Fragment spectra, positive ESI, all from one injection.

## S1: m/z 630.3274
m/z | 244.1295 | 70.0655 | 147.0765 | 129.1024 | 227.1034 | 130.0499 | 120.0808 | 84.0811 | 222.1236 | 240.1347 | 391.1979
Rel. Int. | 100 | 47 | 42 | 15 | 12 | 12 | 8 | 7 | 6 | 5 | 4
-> Ion C30H44N7O8+, likely [M+H]+ of C30H43N7O8; structure open. Estimated probability 0.98. RT 4.2 min.
Structure candidates for C30H43N7O8 [M+H]+, most likely first: 23% NCCCCC(NC(=O)C1CCC(=O)N1)C(=O)NC(Cc1ccccc1)C(=O)N1CCCC1C(=O)NC(CCC(N)=O)C(=O)O (in silico); 77% none of these
Peak formulas, by exact mass: 70.0655 C4H8N+; 84.0811 C5H10N+; 120.0808 C8H10N+; 129.1024 C6H13N2O+; 130.0499 C5H8NO3+; 147.0765 C5H11N2O3+; 222.1236 C11H16N3O2+; 240.1347 C11H18N3O3+; 244.1295 C10H18N3O4+; 391.1979 C19H27N4O5+

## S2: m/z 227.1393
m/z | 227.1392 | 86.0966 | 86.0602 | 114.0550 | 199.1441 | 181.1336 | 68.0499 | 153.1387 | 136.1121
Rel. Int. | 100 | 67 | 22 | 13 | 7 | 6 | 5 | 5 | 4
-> The ion is C11H19N2O3+. Likely class: Carboxylic acids and derivatives. Estimated probability 1.00. RT 4.2 min.
Peak formulas, by exact mass: 68.0499 C4H6N+; 86.0602 C4H8NO+; 86.0966 C5H12N+; 114.0550 C5H8NO2+; 136.1121 C9H14N+ (loss of C2H5NO3); 153.1387 C9H17N2+ (loss of C2H2O3); 181.1336 C10H17N2O+ (loss of CH2O2); 199.1441 C10H19N2O2+ (loss of CO); 227.1392 precursor

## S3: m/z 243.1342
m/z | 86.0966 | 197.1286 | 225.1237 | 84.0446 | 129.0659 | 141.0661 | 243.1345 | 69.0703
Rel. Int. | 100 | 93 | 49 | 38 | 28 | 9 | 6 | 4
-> Ion C11H19N2O4+, likely [M+H]+ of C11H18N2O4; structure open. Likely class: Carboxylic acids and derivatives. Estimated probability 0.84. RT 4.2 min.
Structure candidates for C11H18N2O4 [M+H]+, most likely first: 7% 3-(5-butan-2-yl-3,6-dioxopiperazin-2-yl)propanoic acid, CCC(C)C1NC(=O)C(CCC(=O)O)NC1=O; 6% PyroglutamylIsoleucine, CCC(C)C(NC(=O)C1CCC(=O)N1)C(=O)O; 5% Pyroglutamylleucine, CC(C)CC(NC(=O)C1CCC(=O)N1)C(=O)O; 82% none of these
Peak formulas, by exact mass: 69.0703 C5H9+; 84.0446 C4H6NO+; 86.0966 C5H12N+; 129.0659 C5H9N2O2+; 141.0661 C6H9N2O2+; 197.1286 C10H17N2O2+ (loss of CH2O2); 225.1237 C11H17N2O3+ (loss of H2O); 243.1345 precursor

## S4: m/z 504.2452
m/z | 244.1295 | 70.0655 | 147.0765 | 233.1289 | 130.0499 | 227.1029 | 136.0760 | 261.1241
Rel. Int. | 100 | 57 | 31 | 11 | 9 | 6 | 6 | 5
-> The ion is C24H34N5O7+. Likely class: Polypeptides. Estimated probability 1.00. RT 4.2 min.
Peak formulas, by exact mass: 70.0655 C4H8N+; 130.0499 C5H8NO3+; 136.0760 C8H10NO+; 147.0765 C5H11N2O3+; 227.1029 C10H15N2O4+; 233.1289 C13H17N2O2+; 244.1295 C10H18N3O4+; 261.1241 C14H17N2O3+

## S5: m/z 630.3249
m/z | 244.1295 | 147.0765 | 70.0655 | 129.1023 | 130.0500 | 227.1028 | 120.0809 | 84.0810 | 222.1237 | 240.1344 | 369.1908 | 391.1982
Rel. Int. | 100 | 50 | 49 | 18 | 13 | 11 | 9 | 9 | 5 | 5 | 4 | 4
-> Ion C30H44N7O8+, likely [M+H]+ of C30H43N7O8; structure open. Likely class: Polypeptides. Estimated probability 0.99. RT 4.2 min.
Structure candidates for C30H43N7O8 [M+H]+, most likely first: 23% NCCCCC(NC(=O)C1CCC(=O)N1)C(=O)NC(Cc1ccccc1)C(=O)N1CCCC1C(=O)NC(CCC(N)=O)C(=O)O (in silico); 77% none of these
Peak formulas, by exact mass: 70.0655 C4H8N+; 84.0810 C5H10N+; 120.0809 C8H10N+; 129.1023 C6H13N2O+; 130.0500 C5H8NO3+; 147.0765 C5H11N2O3+; 222.1237 C11H16N3O2+; 227.1028 C10H15N2O4+; 240.1344 C11H18N3O3+; 244.1295 C10H18N3O4+; 391.1982 C19H27N4O5+

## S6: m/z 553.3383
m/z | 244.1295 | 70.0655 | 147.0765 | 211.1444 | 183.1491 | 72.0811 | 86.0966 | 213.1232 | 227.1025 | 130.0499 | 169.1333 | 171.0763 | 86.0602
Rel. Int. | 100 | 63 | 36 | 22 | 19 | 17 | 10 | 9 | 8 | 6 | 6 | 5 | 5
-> Ion C26H45N6O7+, likely [M+H]+ of C26H44N6O7; structure open. Estimated probability 0.98. RT 4.3 min.
Structure candidates for C26H44N6O7 [M+H]+, most likely first: 54% CC(C)CC(N)C(=O)N1CCCC1C(=O)NC(C(=O)N1CCCC1C(=O)NC(CCC(N)=O)C(=O)O)C(C)C; 46% none of these
Peak formulas, by exact mass: 70.0655 C4H8N+; 72.0811 C4H10N+; 86.0602 C4H8NO+; 86.0966 C5H12N+; 130.0499 C5H8NO3+; 147.0765 C5H11N2O3+; 169.1333 C9H17N2O+; 171.0763 C7H11N2O3+; 183.1491 C10H19N2O+; 211.1444 C11H19N2O2+; 213.1232 C10H17N2O3+; 227.1025 C10H15N2O4+; 244.1295 C10H18N3O4+

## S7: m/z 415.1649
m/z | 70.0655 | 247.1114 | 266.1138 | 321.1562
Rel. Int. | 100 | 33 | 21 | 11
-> Ion C17H27N4O6S+, likely [M+H]+ of C17H26N4O6S; structure open. Likely class: Polypeptides. Estimated probability 0.96. RT 4.3 min.
Structure candidates for C17H26N4O6S [M+H]+, most likely first: 21% CSCCC(NC(=O)C1CCCN1C(=O)CNC(=O)C1CCC(=O)N1)C(=O)O (in silico); 79% none of these
Peak formulas, by exact mass: 70.0655 C4H8N+; 247.1114 C10H19N2O3S+; 266.1138 C12H16N3O4+; 321.1562 C15H21N4O4+ (loss of C2H6O2S)

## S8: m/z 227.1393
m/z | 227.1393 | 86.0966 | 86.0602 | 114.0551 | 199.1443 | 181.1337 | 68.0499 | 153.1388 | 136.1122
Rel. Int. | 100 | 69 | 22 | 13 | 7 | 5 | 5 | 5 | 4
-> Ion C11H19N2O3+, likely [M+H]+ of C11H18N2O3; structure open. Likely class: Carboxylic acids and derivatives. Estimated probability 0.96. RT 4.3 min.
Structure candidates for C11H18N2O3 [M+H]+, most likely first: 27% CC(C)CC1NC(=O)C2C(O)CCN2C1=O; 12% cyclo(L-Leu-L-4-Hyp), CC(C)CC1NC(=O)C2CC(O)CN2C1=O; 9% cyclo(2-Hydroxy-Pro-Leu), CC(C)CC1NC(=O)C2(O)CCCN2C1=O; 6% CCC(C)C1NC(=O)C2C(O)CCN2C1=O; 6% CC(C)CC1N=C(O)C2CCC(O)N2C1=O; 40% none of these
Peak formulas, by exact mass: 68.0499 C4H6N+; 86.0602 C4H8NO+; 86.0966 C5H12N+; 114.0551 C5H8NO2+; 136.1122 C9H14N+ (loss of C2H5NO3); 153.1388 C9H17N2+ (loss of C2H2O3); 181.1337 C10H17N2O+ (loss of CH2O2); 199.1443 C10H19N2O2+ (loss of CO); 227.1393 precursor

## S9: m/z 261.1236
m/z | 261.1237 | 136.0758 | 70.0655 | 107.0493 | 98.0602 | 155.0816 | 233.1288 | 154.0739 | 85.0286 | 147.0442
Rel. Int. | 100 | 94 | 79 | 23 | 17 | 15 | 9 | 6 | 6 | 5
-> cyclo(tyrosyl-prolyl), C14H16N2O3, [M+H]+, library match (level 2). SMILES O=C1C(Cc2ccc(O)cc2)N=C(O)C2CCCN12. Class: Carboxylic acids and derivatives. RT 4.3 min.
Peak formulas, by exact mass: 70.0655 C4H8N+ pyrrolinium (proline/pyrrolidine immonium); 98.0602 C5H8NO+; 107.0493 C7H7O+ hydroxybenzyl; 136.0758 C8H10NO+ tyrosine immonium; 147.0442 C9H7O2+; 155.0816 C7H11N2O2+ (*C1N=C(O)C2CCCN2C1=O); 233.1288 C13H17N2O2+ (loss of CO); 261.1237 precursor

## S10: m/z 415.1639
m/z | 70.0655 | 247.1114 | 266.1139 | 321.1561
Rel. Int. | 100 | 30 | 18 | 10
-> Ion C17H27N4O6S+, likely [M+H]+ of C17H26N4O6S; structure open. Likely class: Polypeptides. Estimated probability 0.96. RT 4.4 min.
Structure candidates for C17H26N4O6S [M+H]+, most likely first: 21% CSCCC(NC(=O)C1CCCN1C(=O)CNC(=O)C1CCC(=O)N1)C(=O)O (in silico); 79% none of these
Peak formulas, by exact mass: 70.0655 C4H8N+; 247.1114 C10H19N2O3S+; 266.1139 C12H16N3O4+; 321.1561 C15H21N4O4+ (loss of C2H6O2S)

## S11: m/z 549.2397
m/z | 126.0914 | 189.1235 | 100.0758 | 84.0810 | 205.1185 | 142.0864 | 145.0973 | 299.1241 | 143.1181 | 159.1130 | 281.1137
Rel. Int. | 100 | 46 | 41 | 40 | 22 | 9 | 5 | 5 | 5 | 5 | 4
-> Ion C22H37N4O12+, likely [M+H]+ of C22H36N4O12; structure open. Likely class: Carboxylic acids and derivatives. Estimated probability 0.99. RT 4.4 min.
Structure candidates for C22H36N4O12 [M+H]+, most likely first: 16% CC(=O)NCCCCC(NC(=O)CC(O)(CC(=O)NC(CCCCN(O)C(C)=O)C(=O)O)C(=O)O)C(=O)O (in silico); 84% none of these
Peak formulas, by exact mass: 84.0810 C5H10N+; 100.0758 C5H10NO+; 126.0914 C7H12NO+; 142.0864 C7H12NO2+; 143.1181 C7H15N2O+; 145.0973 C6H13N2O2+; 159.1130 C7H15N2O2+; 189.1235 C8H17N2O3+; 205.1185 C8H17N2O4+; 281.1137 C13H17N2O5+; 299.1241 C13H19N2O6+

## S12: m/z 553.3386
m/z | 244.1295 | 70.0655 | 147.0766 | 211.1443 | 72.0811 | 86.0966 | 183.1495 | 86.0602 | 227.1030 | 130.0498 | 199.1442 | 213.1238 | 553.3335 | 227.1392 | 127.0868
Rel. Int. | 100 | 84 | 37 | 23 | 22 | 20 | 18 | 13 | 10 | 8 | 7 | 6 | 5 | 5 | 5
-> Ion C26H45N6O7+, likely [M+H]+ of C26H44N6O7; structure open. Estimated probability 0.98. RT 4.4 min.
Structure candidates for C26H44N6O7 [M+H]+, most likely first: 54% CC(C)CC(N)C(=O)N1CCCC1C(=O)NC(C(=O)N1CCCC1C(=O)NC(CCC(N)=O)C(=O)O)C(C)C; 46% none of these
Peak formulas, by exact mass: 70.0655 C4H8N+; 72.0811 C4H10N+; 86.0602 C4H8NO+; 86.0966 C5H12N+; 127.0868 C6H11N2O+; 130.0498 C5H8NO3+; 147.0766 C5H11N2O3+; 183.1495 C10H19N2O+; 199.1442 C10H19N2O2+; 211.1443 C11H19N2O2+; 213.1238 C10H17N2O3+; 227.1030 C10H15N2O4+; 227.1392 C11H19N2O3+; 244.1295 C10H18N3O4+; 553.3335 precursor

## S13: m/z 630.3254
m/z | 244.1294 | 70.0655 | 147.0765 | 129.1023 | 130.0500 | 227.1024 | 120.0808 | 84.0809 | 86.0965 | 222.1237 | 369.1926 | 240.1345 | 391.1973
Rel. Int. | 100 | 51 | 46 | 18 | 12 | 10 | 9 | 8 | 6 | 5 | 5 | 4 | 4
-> Ion C30H44N7O8+, likely [M+H]+ of C30H43N7O8; structure open. Likely class: Polypeptides. Estimated probability 0.99. RT 4.4 min.
Structure candidates for C30H43N7O8 [M+H]+, most likely first: 23% NCCCCC(NC(=O)C1CCC(=O)N1)C(=O)NC(Cc1ccccc1)C(=O)N1CCCC1C(=O)NC(CCC(N)=O)C(=O)O (in silico); 77% none of these
Peak formulas, by exact mass: 70.0655 C4H8N+; 84.0809 C5H10N+; 86.0965 C5H12N+; 120.0808 C8H10N+; 129.1023 C6H13N2O+; 130.0500 C5H8NO3+; 147.0765 C5H11N2O3+; 222.1237 C11H16N3O2+; 227.1024 C10H15N2O4+; 240.1345 C11H18N3O3+; 244.1294 C10H18N3O4+; 391.1973 C19H27N4O5+

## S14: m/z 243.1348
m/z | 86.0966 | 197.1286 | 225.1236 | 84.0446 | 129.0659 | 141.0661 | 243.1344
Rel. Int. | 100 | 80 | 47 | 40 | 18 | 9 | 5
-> Ion C11H19N2O4+, likely [M+H]+ of C11H18N2O4; structure open. Likely class: Carboxylic acids and derivatives. Estimated probability 0.84. RT 4.5 min.
Structure candidates for C11H18N2O4 [M+H]+, most likely first: 7% 3-(5-butan-2-yl-3,6-dioxopiperazin-2-yl)propanoic acid, CCC(C)C1NC(=O)C(CCC(=O)O)NC1=O; 6% PyroglutamylIsoleucine, CCC(C)C(NC(=O)C1CCC(=O)N1)C(=O)O; 5% Pyroglutamylleucine, CC(C)CC(NC(=O)C1CCC(=O)N1)C(=O)O; 82% none of these
Peak formulas, by exact mass: 84.0446 C4H6NO+; 86.0966 C5H12N+; 129.0659 C5H9N2O2+; 141.0661 C6H9N2O2+; 197.1286 C10H17N2O2+ (loss of CH2O2); 225.1236 C11H17N2O3+ (loss of H2O); 243.1344 precursor

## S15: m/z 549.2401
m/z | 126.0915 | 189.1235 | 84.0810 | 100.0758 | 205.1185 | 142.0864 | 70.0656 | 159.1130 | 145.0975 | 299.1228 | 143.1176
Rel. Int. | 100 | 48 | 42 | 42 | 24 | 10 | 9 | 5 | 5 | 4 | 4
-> Ion C22H37N4O12+, likely [M+H]+ of C22H36N4O12; structure open. Likely class: Carboxylic acids and derivatives. Estimated probability 0.99. RT 4.5 min.
Structure candidates for C22H36N4O12 [M+H]+, most likely first: 16% CC(=O)NCCCCC(NC(=O)CC(O)(CC(=O)NC(CCCCN(O)C(C)=O)C(=O)O)C(=O)O)C(=O)O (in silico); 84% none of these
Peak formulas, by exact mass: 70.0656 C4H8N+; 84.0810 C5H10N+; 100.0758 C5H10NO+; 126.0915 C7H12NO+; 142.0864 C7H12NO2+; 143.1176 C7H15N2O+; 145.0975 C6H13N2O2+; 159.1130 C7H15N2O2+; 189.1235 C8H17N2O3+; 205.1185 C8H17N2O4+; 299.1228 C13H19N2O6+

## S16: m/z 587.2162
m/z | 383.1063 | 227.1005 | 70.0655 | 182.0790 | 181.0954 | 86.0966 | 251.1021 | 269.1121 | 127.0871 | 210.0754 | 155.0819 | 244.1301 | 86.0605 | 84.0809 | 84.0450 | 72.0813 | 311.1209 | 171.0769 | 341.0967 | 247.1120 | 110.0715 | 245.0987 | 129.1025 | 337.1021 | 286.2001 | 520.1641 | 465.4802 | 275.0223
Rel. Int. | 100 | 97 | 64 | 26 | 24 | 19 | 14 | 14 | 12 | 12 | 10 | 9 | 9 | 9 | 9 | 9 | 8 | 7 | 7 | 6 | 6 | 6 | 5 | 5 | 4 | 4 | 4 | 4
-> Aerobactin, CC(=O)N(O)CCCCC(NC(=O)CC(O)(CC(=O)NC(CCCCN(O)C(C)=O)C(=O)O)C(=O)O)C(=O)O; C22H36N4O13, [M+Na]+. No standard was run. Another ion of the same compound would help confirm this. Estimated probability 0.90. RT 4.5 min.
Peak formulas, by exact mass: 70.0655 C4H8N+; 72.0813 C4H10N+; 84.0450 C4H6NO+; 84.0809 C5H10N+; 86.0605 C4H8NO+; 86.0966 C5H12N+; 110.0715 C5H8N3+; 127.0871 C6H11N2O+; 129.1025 C6H13N2O+; 155.0819 C7H11N2O2+; 171.0769 C7H11N2O3+; 181.0954 C7H14N2NaO2+; 182.0790 C7H13NNaO3+; 227.1005 C8H16N2NaO4+; 247.1120 C18H15O+; 251.1021 C12H15N2O4+; 269.1121 C10H18N2NaO5+

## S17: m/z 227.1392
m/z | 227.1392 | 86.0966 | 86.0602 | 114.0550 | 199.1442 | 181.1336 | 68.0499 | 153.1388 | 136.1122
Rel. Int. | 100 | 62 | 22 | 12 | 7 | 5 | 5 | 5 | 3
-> The ion is C11H19N2O3+. Likely class: Carboxylic acids and derivatives. Estimated probability 1.00. RT 4.5 min.
Peak formulas, by exact mass: 68.0499 C4H6N+; 86.0602 C4H8NO+; 86.0966 C5H12N+; 114.0550 C5H8NO2+; 136.1122 C9H14N+ (loss of C2H5NO3); 153.1388 C9H17N2+ (loss of C2H2O3); 181.1336 C10H17N2O+ (loss of CH2O2); 199.1442 C10H19N2O2+ (loss of CO); 227.1392 precursor

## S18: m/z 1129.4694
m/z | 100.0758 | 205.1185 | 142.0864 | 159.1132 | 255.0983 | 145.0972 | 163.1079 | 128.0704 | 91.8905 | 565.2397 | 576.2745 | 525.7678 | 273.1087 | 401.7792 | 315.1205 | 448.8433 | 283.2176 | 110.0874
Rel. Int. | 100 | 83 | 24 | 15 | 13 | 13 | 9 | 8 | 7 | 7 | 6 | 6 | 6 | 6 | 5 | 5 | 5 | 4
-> The ion is C44H73N8O26+. Likely class: Carboxylic acids and derivatives. Estimated probability 0.99. RT 4.5 min.
Structure candidates for C22H36N4O13 [2M+H]+, most likely first: 30% Aerobactin, CC(=O)N(O)CCCCC(NC(=O)CC(O)(CC(=O)NC(CCCCN(O)C(C)=O)C(=O)O)C(=O)O)C(=O)O; 3% CC(=O)N(O)CCCCC(NC(=O)CC(O)(CC(=O)O)C(=O)NC(CCCCN(O)C(C)=O)C(=O)O)C(=O)O (in silico); 67% none of these
Peak formulas, by exact mass: 100.0758 C5H10NO+; 128.0704 C6H10NO2+; 142.0864 C7H12NO2+; 145.0972 C6H13N2O2+; 159.1132 C7H15N2O2+; 163.1079 C6H15N2O3+; 205.1185 C8H17N2O4+; 283.2176 C19H27N2+

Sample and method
Organism: Bacteroides thetaiotaomicron
Mass spectrometer: Q Exactive
Study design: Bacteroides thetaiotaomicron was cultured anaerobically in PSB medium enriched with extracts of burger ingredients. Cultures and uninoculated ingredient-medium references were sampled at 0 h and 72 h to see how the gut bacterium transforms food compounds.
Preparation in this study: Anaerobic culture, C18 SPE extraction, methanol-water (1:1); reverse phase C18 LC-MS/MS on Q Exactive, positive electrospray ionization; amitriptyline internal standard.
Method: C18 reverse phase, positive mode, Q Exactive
Extract: C18 SPE, methanol-water (1:1)
Medium: PSB
Time: 72 h
Treatment: Beef extract
Strain: VPI-5482
Dataset: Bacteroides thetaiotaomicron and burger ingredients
